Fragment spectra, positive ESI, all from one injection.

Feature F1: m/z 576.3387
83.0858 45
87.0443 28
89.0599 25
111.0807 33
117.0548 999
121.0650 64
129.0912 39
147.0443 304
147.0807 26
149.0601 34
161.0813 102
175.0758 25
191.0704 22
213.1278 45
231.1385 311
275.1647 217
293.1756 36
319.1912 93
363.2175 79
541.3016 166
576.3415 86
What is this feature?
C28H50NO11+; most likely C28H46O11 as [M+NH4]+. No structure assigned. (p = 0.96). RT 8.8 min.
Assigned peaks: 83.0858 C6H11+; 117.0548 C5H9O3+; 121.0650 C8H9O+; 147.0443 C9H7O2+; 161.0813 C7H13O4+; 213.1278 C15H17O+; 231.1385 C15H19O2+; 275.1647 C17H23O3+; 541.3016 C28H45O10+; 576.3415 C28H50NO11+ (precursor)

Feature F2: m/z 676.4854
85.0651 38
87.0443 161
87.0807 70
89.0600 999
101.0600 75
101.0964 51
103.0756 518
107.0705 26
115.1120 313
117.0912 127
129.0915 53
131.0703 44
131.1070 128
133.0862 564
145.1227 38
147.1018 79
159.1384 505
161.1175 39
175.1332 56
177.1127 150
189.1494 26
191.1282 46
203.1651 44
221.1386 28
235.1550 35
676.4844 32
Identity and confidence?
C32H70NO13+; most likely C32H66O13 as [M+NH4]+. No structure assigned. Likely class: Organooxygen compounds. (p = 0.98). RT 8.7 min.
Assigned peaks: 87.0443 C4H7O2+; 87.0807 C5H11O+; 89.0600 C4H9O2+; 101.0600 C5H9O2+; 101.0964 C6H13O+; 103.0756 C5H11O2+; 115.1120 C7H15O+; 117.0912 C6H13O2+; 129.0915 C7H13O2+; 131.0703 C6H11O3+; 131.1070 C7H15O2+; 147.1018 C7H15O3+; 159.1384 C9H19O2+; 175.1332 C9H19O3+; 177.1127 C8H17O4+; 191.1282 C9H19O4+; 203.1651 C11H23O3+; 676.4844 C32H70NO13+ (precursor)

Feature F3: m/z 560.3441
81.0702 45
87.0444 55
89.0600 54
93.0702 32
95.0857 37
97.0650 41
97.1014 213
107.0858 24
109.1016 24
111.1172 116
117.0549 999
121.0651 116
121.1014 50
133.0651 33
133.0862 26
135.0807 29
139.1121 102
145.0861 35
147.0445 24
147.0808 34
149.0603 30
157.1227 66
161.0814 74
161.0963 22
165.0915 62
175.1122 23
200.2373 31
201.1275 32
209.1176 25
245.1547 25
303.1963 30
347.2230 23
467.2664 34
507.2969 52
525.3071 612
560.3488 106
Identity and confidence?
C28H50NO10+; most likely C28H46O10 as [M+NH4]+. No structure assigned. (p = 0.99). RT 9.6 min.
Assigned peaks: 81.0702 C6H9+; 87.0444 C4H7O2+; 89.0600 C4H9O2+; 97.0650 C6H9O+; 97.1014 C7H13+; 111.1172 C8H15+; 117.0549 C5H9O3+; 121.0651 C8H9O+; 121.1014 C9H13+; 139.1121 C9H15O+; 157.1227 C9H17O2+; 161.0814 C7H13O4+; 165.0915 C10H13O2+; 507.2969 C28H43O8+; 525.3071 C28H45O9+; 560.3488 C28H50NO10+ (precursor)

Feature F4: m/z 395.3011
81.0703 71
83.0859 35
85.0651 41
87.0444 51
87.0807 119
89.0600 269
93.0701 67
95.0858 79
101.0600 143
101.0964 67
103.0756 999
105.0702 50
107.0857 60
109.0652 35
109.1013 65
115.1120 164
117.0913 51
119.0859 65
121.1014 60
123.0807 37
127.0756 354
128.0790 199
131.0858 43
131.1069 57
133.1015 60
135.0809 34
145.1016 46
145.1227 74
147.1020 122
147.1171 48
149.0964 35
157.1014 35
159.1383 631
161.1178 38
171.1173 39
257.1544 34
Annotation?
C20H43O7+; most likely C20H42O7 as [M+H]+. No structure assigned. Likely class: Organooxygen compounds. (p = 0.93). RT 8.8 min.
Assigned peaks: 81.0703 C6H9+; 85.0651 C5H9O+; 87.0444 C4H7O2+; 87.0807 C5H11O+; 89.0600 C4H9O2+; 93.0701 C7H9+; 95.0858 C7H11+; 101.0600 C5H9O2+; 101.0964 C6H13O+; 103.0756 C5H11O2+; 105.0702 C8H9+; 107.0857 C8H11+; 109.1013 C8H13+; 115.1120 C7H15O+; 117.0913 C6H13O2+; 119.0859 C9H11+; 121.1014 C9H13+; 127.0756 C7H11O2+; 131.0858 C10H11+; 131.1069 C7H15O2+; 145.1016 C11H13+; 145.1227 C8H17O2+; 147.1020 C7H15O3+; 147.1171 C11H15+; 159.1383 C9H19O2+

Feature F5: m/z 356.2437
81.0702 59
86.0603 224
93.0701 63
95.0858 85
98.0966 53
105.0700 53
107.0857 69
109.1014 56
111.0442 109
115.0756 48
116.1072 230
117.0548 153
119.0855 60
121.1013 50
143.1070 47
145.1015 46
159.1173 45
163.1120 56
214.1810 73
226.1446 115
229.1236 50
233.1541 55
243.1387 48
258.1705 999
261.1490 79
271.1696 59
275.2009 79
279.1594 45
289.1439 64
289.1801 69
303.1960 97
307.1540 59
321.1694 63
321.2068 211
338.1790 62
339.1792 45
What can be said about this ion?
Ion formula C19H34NO5+; adduct and structure open. (p = 0.93). RT 8.6 min.
Assigned peaks: 81.0702 C6H9+; 93.0701 C7H9+; 95.0858 C7H11+; 105.0700 C8H9+; 107.0857 C8H11+; 109.1014 C8H13+; 111.0442 C6H7O2+; 115.0756 C6H11O2+; 117.0548 C5H9O3+; 119.0855 C9H11+; 121.1013 C9H13+; 143.1070 C8H15O2+; 145.1015 C11H13+; 159.1173 C12H15+; 163.1120 C11H15O+; 214.1810 C12H24NO2+; 226.1446 C12H20NO3+; 243.1387 C16H19O2+; 258.1705 C13H24NO4+; 261.1490 C16H21O3+; 271.1696 C18H23O2+; 275.2009 C18H27O2+; 279.1594 C16H23O4+; 289.1801 C18H25O3+; 303.1960 C19H27O3+; 321.2068 C19H29O4+

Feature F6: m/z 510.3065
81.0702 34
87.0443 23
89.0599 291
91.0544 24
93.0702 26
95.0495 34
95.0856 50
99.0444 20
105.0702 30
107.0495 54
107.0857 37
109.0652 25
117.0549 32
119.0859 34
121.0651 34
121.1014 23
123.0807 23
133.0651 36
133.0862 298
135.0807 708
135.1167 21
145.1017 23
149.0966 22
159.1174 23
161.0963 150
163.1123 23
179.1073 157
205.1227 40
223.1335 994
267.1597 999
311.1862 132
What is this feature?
C27H44NO8+; most likely C27H40O8 as [M+NH4]+. No structure assigned. Likely class: Benzene and substituted derivatives. (p = 0.97). RT 8.5 min.
Assigned peaks: 95.0856 C7H11+; 107.0495 C7H7O+; 135.0807 C9H11O+; 161.0963 C11H13O+; 179.1073 C11H15O2+; 205.1227 C13H17O2+; 223.1335 C13H19O3+; 267.1597 C15H23O4+; 311.1862 C17H27O5+
Structure candidates for C27H40O8 [M+NH4]+, most likely first: CC(C)(c1ccc(OCCOCCOCCO)cc1)c1ccc(OCCOCCOCCO)cc1: 0.25; CC(C)(c1ccc(OCCOCCO)cc1)c1ccc(OCCOCCOCCOCCO)cc1 (in silico): 0.08; CCC(c1ccc(OCCOCCOCCO)cc1)c1ccc(OCCOCCOCCO)cc1: 0.04; other: 0.63

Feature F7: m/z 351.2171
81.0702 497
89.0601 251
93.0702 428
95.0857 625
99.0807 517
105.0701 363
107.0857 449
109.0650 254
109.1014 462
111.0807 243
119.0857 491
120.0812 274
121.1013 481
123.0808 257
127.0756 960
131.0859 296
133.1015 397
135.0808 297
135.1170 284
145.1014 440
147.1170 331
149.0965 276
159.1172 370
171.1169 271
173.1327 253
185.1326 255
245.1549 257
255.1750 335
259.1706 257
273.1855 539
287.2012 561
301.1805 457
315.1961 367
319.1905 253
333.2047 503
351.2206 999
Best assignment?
Not annotated. RT 9.1 min.

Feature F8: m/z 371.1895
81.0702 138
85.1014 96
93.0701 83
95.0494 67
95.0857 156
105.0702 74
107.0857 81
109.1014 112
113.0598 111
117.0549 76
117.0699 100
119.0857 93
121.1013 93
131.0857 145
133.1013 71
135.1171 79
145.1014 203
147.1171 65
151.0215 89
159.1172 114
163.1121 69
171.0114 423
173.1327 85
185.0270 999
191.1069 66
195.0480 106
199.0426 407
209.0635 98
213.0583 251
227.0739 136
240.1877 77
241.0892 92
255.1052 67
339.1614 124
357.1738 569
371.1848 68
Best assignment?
C19H31O5S+; most likely C19H30O5S as [M+H]+. No structure assigned. Likely class: Benzene and substituted derivatives. (p = 0.99). RT 9.3 min.
Assigned peaks: 81.0702 C6H9+; 85.1014 C6H13+; 93.0701 C7H9+; 95.0494 C6H7O+; 95.0857 C7H11+; 105.0702 C8H9+; 107.0857 C8H11+; 109.1014 C8H13+; 113.0598 C6H9O2+; 117.0549 C5H9O3+; 117.0699 C9H9+; 119.0857 C9H11+; 121.1013 C9H13+; 131.0857 C10H11+; 135.1171 C10H15+; 145.1014 C11H13+; 147.1171 C11H15+; 151.0215 C8H7OS+; 159.1172 C12H15+; 163.1121 C11H15O+; 171.0114 C7H7O3S+; 173.1327 C13H17+; 185.0270 C8H9O3S+; 191.1069 C12H15O2+; 195.0480 C10H11O2S+; 199.0426 C9H11O3S+; 209.0635 C11H13O2S+; 213.0583 C10H13O3S+; 227.0739 C11H15O3S+; 241.0892 C12H17O3S+; 255.1052 C13H19O3S+; 357.1738 C18H29O5S+

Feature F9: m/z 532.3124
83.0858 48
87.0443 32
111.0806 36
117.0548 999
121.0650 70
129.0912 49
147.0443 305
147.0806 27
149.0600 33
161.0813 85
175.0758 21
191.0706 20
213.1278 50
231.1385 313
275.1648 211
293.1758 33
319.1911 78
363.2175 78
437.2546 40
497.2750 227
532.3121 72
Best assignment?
C26H46NO10+; most likely C26H42O10 as [M+NH4]+. No structure assigned. (p = 0.95). RT 8.8 min.
Assigned peaks: 83.0858 C6H11+; 117.0548 C5H9O3+; 121.0650 C8H9O+; 129.0912 C7H13O2+; 147.0443 C9H7O2+; 161.0813 C7H13O4+; 213.1278 C15H17O+; 231.1385 C15H19O2+; 275.1648 C17H23O3+; 497.2750 C26H41O9+; 532.3121 C26H46NO10+ (precursor)

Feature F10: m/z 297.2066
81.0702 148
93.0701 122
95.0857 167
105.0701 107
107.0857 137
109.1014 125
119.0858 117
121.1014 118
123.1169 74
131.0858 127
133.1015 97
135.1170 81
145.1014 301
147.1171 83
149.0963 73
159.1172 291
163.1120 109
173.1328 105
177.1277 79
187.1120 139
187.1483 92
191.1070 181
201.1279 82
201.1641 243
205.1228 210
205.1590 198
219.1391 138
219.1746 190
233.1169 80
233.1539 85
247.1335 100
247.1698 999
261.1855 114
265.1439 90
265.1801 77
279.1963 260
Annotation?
Ion formula C17H29O4+; adduct and structure open. (p = 1.00). RT 9.2 min.
Assigned peaks: 81.0702 C6H9+; 93.0701 C7H9+; 95.0857 C7H11+; 105.0701 C8H9+; 107.0857 C8H11+; 109.1014 C8H13+; 119.0858 C9H11+; 121.1014 C9H13+; 123.1169 C9H15+; 131.0858 C10H11+; 135.1170 C10H15+; 145.1014 C11H13+; 147.1171 C11H15+; 149.0963 C10H13O+; 159.1172 C12H15+; 163.1120 C11H15O+; 177.1277 C12H17O+; 187.1483 C14H19+; 201.1279 C14H17O+; 201.1641 C15H21+; 205.1590 C14H21O+; 219.1391 C14H19O2+; 219.1746 C15H23O+; 233.1539 C15H21O2+; 247.1698 C16H23O2+; 261.1855 C17H25O2+; 265.1801 C16H25O3+; 279.1963 C17H27O3+

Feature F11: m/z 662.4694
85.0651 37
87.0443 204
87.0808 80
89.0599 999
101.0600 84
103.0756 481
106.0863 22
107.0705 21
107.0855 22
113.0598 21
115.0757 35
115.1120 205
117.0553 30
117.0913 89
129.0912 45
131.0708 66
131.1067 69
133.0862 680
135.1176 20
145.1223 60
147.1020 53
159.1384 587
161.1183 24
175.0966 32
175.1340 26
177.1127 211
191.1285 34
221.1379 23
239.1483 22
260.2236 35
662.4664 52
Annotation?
C31H68NO13+; most likely C31H64O13 as [M+NH4]+. No structure assigned. Likely class: Organooxygen compounds. (p = 0.97). RT 8.3 min.
Assigned peaks: 87.0443 C4H7O2+; 87.0808 C5H11O+; 89.0599 C4H9O2+; 101.0600 C5H9O2+; 103.0756 C5H11O2+; 115.1120 C7H15O+; 117.0913 C6H13O2+; 129.0912 C7H13O2+; 131.0708 C6H11O3+; 131.1067 C7H15O2+; 145.1223 C8H17O2+; 147.1020 C7H15O3+; 159.1384 C9H19O2+; 177.1127 C8H17O4+; 662.4664 C31H68NO13+ (precursor)

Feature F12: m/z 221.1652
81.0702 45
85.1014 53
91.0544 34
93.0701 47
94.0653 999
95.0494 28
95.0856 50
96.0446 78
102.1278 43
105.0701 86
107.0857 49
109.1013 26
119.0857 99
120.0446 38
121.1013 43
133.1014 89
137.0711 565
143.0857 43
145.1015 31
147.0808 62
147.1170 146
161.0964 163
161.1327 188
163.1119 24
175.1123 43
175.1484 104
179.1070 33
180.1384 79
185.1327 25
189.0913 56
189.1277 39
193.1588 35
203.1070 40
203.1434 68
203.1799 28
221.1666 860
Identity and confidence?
C13H21N2O+; most likely C13H20N2O as [M+H]+. No structure assigned. Likely class: Benzene and substituted derivatives. (p = 0.99). RT 9.1 min.
Assigned peaks: 81.0702 C6H9+; 85.1014 C6H13+; 93.0701 C7H9+; 94.0653 C6H8N+; 95.0856 C7H11+; 96.0446 C5H6NO+; 102.1278 C6H16N+; 105.0701 C8H9+; 107.0857 C8H11+; 119.0857 C9H11+; 121.1013 C9H13+; 137.0711 C7H9N2O+; 143.0857 C11H11+; 147.0808 C10H11O+; 147.1170 C11H15+; 161.0964 C11H13O+; 161.1327 C12H17+; 175.1123 C12H15O+; 180.1384 C11H18NO+; 221.1666 C13H21N2O+ (precursor)

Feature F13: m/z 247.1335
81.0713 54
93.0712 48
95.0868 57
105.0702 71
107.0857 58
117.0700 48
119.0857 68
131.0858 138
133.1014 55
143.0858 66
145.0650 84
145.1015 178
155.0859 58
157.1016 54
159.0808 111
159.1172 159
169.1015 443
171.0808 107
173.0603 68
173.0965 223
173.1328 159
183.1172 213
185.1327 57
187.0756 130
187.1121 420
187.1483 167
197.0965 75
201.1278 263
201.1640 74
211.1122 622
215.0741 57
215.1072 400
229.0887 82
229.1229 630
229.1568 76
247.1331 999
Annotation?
Ion formula C15H19O3+; adduct and structure open. (p = 1.00). RT 8.6 min.
Assigned peaks: 105.0702 C8H9+; 107.0857 C8H11+; 117.0700 C9H9+; 119.0857 C9H11+; 131.0858 C10H11+; 143.0858 C11H11+; 145.0650 C10H9O+; 145.1015 C11H13+; 155.0859 C12H11+; 157.1016 C12H13+; 159.0808 C11H11O+; 159.1172 C12H15+; 169.1015 C13H13+; 171.0808 C12H11O+; 173.0603 C11H9O2+; 173.0965 C12H13O+; 173.1328 C13H17+; 183.1172 C14H15+; 185.1327 C14H17+; 187.0756 C12H11O2+; 187.1121 C13H15O+; 197.0965 C14H13O+; 201.1278 C14H17O+; 211.1122 C15H15O+; 215.1072 C14H15O2+; 229.1229 C15H17O2+; 247.1331 C15H19O3+ (precursor)

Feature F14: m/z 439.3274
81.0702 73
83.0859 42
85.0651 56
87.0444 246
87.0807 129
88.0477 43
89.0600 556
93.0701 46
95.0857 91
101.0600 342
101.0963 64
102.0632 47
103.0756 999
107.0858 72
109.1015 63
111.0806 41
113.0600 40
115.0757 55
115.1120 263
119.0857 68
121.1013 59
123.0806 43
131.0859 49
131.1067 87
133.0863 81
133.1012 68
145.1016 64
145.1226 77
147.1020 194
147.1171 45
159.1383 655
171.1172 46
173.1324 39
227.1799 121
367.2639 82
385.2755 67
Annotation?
C22H47O8+; most likely C22H46O8 as [M+H]+. No structure assigned. Likely class: Organooxygen compounds. (p = 0.97). RT 8.7 min.
Assigned peaks: 81.0702 C6H9+; 83.0859 C6H11+; 85.0651 C5H9O+; 87.0444 C4H7O2+; 87.0807 C5H11O+; 89.0600 C4H9O2+; 93.0701 C7H9+; 95.0857 C7H11+; 101.0600 C5H9O2+; 101.0963 C6H13O+; 103.0756 C5H11O2+; 107.0858 C8H11+; 109.1015 C8H13+; 111.0806 C7H11O+; 113.0600 C6H9O2+; 115.0757 C6H11O2+; 115.1120 C7H15O+; 119.0857 C9H11+; 121.1013 C9H13+; 123.0806 C8H11O+; 131.0859 C10H11+; 131.1067 C7H15O2+; 145.1016 C11H13+; 145.1226 C8H17O2+; 147.1020 C7H15O3+; 147.1171 C11H15+; 159.1383 C9H19O2+; 171.1172 C13H15+; 227.1799 C17H23+
Structure candidates for C22H46O8 [M+H]+, most likely first: CCCCOCCOCCOCCOCCOCCOCCOCCOCCCC: 0.10; other: 0.90

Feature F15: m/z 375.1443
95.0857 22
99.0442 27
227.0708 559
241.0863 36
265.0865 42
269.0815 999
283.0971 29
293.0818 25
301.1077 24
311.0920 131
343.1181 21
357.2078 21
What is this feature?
Ion formula probably C20H23O7+. (p = 0.88). RT 8.4 min.
Assigned peaks: 227.0708 C14H11O3+; 265.0865 C17H13O3+; 269.0815 C16H13O4+; 311.0920 C18H15O5+

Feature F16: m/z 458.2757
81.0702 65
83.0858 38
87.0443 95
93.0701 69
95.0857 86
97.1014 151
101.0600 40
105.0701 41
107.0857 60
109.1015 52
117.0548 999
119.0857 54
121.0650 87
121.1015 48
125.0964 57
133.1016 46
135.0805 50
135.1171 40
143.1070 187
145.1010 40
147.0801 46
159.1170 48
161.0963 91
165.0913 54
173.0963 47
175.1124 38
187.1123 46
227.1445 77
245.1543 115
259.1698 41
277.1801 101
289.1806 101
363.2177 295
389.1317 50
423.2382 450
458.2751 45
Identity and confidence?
C23H40NO8+; most likely C23H36O8 as [M+NH4]+. No structure assigned. (p = 0.96). RT 9.3 min.
Assigned peaks: 81.0702 C6H9+; 87.0443 C4H7O2+; 93.0701 C7H9+; 95.0857 C7H11+; 97.1014 C7H13+; 101.0600 C5H9O2+; 105.0701 C8H9+; 107.0857 C8H11+; 109.1015 C8H13+; 117.0548 C5H9O3+; 119.0857 C9H11+; 121.0650 C8H9O+; 121.1015 C9H13+; 125.0964 C8H13O+; 135.0805 C9H11O+; 135.1171 C10H15+; 143.1070 C8H15O2+; 147.0801 C10H11O+; 159.1170 C12H15+; 161.0963 C11H13O+; 165.0913 C10H13O2+; 173.0963 C12H13O+; 187.1123 C13H15O+; 245.1543 C16H21O2+; 277.1801 C17H25O3+; 363.2177 C21H31O5+; 423.2382 C23H35O7+; 458.2751 C23H40NO8+ (precursor)

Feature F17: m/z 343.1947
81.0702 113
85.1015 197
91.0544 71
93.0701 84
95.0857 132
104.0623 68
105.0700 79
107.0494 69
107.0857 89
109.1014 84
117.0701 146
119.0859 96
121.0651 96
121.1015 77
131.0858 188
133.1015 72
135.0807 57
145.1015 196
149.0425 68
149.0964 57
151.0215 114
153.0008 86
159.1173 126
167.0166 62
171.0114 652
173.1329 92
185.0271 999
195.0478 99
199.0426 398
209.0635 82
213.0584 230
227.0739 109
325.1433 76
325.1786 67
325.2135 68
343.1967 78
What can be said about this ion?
C18H31O4S+; most likely C18H30O4S as [M+H]+. No structure assigned. (p = 0.98). RT 8.3 min.
Assigned peaks: 81.0702 C6H9+; 85.1015 C6H13+; 91.0544 C7H7+; 93.0701 C7H9+; 95.0857 C7H11+; 105.0700 C8H9+; 107.0494 C7H7O+; 107.0857 C8H11+; 109.1014 C8H13+; 117.0701 C9H9+; 119.0859 C9H11+; 121.0651 C8H9O+; 121.1015 C9H13+; 131.0858 C10H11+; 135.0807 C9H11O+; 145.1015 C11H13+; 149.0425 C9H9S+; 149.0964 C10H13O+; 151.0215 C8H7OS+; 153.0008 C7H5O2S+; 159.1173 C12H15+; 167.0166 C8H7O2S+; 171.0114 C7H7O3S+; 173.1329 C13H17+; 185.0271 C8H9O3S+; 199.0426 C9H11O3S+; 213.0584 C10H13O3S+; 227.0739 C11H15O3S+; 343.1967 C18H31O4S+ (precursor)
Structure candidates for C18H30O4S [M+H]+, most likely first: O=S(=O)(O)c1ccc(CCCCCCCCCCCCO)cc1 (in silico): 0.13; other: 0.87

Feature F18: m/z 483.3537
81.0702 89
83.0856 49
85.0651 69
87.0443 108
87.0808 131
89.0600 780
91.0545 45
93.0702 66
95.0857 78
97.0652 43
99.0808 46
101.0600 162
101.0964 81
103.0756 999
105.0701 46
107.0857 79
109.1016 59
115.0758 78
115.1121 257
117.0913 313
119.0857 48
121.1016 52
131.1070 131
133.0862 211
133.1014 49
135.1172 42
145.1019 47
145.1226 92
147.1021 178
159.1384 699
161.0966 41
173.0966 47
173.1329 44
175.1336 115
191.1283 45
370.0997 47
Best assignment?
C24H51O9+; most likely C24H50O9 as [M+H]+. No structure assigned. Likely class: Organooxygen compounds. (p = 0.98). RT 8.7 min.
Assigned peaks: 81.0702 C6H9+; 83.0856 C6H11+; 85.0651 C5H9O+; 87.0443 C4H7O2+; 87.0808 C5H11O+; 89.0600 C4H9O2+; 91.0545 C7H7+; 93.0702 C7H9+; 95.0857 C7H11+; 97.0652 C6H9O+; 99.0808 C6H11O+; 101.0600 C5H9O2+; 101.0964 C6H13O+; 103.0756 C5H11O2+; 105.0701 C8H9+; 107.0857 C8H11+; 109.1016 C8H13+; 115.0758 C6H11O2+; 115.1121 C7H15O+; 117.0913 C6H13O2+; 119.0857 C9H11+; 121.1016 C9H13+; 131.1070 C7H15O2+; 135.1172 C10H15+; 145.1019 C11H13+; 145.1226 C8H17O2+; 147.1021 C7H15O3+; 159.1384 C9H19O2+; 161.0966 C11H13O+; 173.0966 C12H13O+; 173.1329 C13H17+; 175.1336 C9H19O3+; 191.1283 C9H19O4+

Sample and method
Source given for the study: environmental samples
Instrument: Q Exactive
Material: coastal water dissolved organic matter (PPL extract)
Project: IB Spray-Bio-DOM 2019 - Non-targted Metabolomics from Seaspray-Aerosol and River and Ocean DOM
